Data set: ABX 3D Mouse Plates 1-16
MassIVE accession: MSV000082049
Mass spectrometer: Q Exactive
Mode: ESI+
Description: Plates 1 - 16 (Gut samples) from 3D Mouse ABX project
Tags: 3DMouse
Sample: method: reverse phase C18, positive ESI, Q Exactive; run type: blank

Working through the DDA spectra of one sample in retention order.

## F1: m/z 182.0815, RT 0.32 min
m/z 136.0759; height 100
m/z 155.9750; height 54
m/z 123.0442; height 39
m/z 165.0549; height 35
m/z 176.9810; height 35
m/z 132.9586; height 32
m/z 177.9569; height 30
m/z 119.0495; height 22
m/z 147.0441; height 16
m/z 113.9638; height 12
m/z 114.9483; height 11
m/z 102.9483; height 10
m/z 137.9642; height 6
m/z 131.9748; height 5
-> Ion C9H12NO3+, likely [M+H]+ of C9H11NO3; structure open.
Possible structures for C9H11NO3 [M+H]+ (probability): Tyrosine, NC(Cc1ccc(O)cc1)C(=O)O, p=0.34 | o-Tyrosine, NC(Cc1ccccc1O)C(=O)O, p=0.07 | 3-Hydroxyphenylalanine, NC(Cc1cccc(O)c1)C(=O)O, p=0.04 | none of these, p=0.55
Peaks: 119.0495 C8H7O+ loss of CH5NO2 | 123.0442 C7H7O2+ loss of C2H5NO | 136.0759 C8H10NO+ loss of CH2O2 | 147.0441 C9H7O2+ loss of H2O + NH3 | 165.0549 C9H9O3+ loss of NH3

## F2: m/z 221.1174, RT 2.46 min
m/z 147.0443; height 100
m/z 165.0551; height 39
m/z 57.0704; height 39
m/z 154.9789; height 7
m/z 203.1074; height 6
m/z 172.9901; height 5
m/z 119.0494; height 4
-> Composition C13H17O3+; not identified further. Class: Cinnamic acids and derivatives.
Peaks: 57.0704 C4H9+ | 119.0494 C8H7O+ | 147.0443 C9H7O2+ loss of C4H10O | 165.0551 C9H9O3+ loss of C4H8 | 203.1074 C13H15O2+ loss of H2O

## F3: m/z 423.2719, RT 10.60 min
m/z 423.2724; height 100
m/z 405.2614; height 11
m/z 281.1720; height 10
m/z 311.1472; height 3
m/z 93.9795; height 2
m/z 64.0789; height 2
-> Composition C22H40NaO6+; not identified further.
Peaks: 281.1720 C14H26NaO4+ | 311.1472 C14H24NaO6+ | 405.2614 C22H38NaO5+ loss of H2O | 423.2724 precursor

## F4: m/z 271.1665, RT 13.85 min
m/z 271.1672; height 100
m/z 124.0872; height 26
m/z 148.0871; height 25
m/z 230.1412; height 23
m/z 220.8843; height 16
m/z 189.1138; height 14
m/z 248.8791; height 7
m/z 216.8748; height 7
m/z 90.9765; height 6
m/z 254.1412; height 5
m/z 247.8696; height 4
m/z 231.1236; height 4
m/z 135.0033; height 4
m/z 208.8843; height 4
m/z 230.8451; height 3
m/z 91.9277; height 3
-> Composition C14H19N6+; not identified further. Another ion of the same compound would help confirm this.
Peaks: 124.0872 C6H10N3+ | 148.0871 C8H10N3+ | 189.1138 C10H13N4+ loss of C4H6N2 | 230.1412 C12H16N5+ loss of C2H3N | 254.1412 C14H16N5+ loss of NH3 | 271.1672 precursor
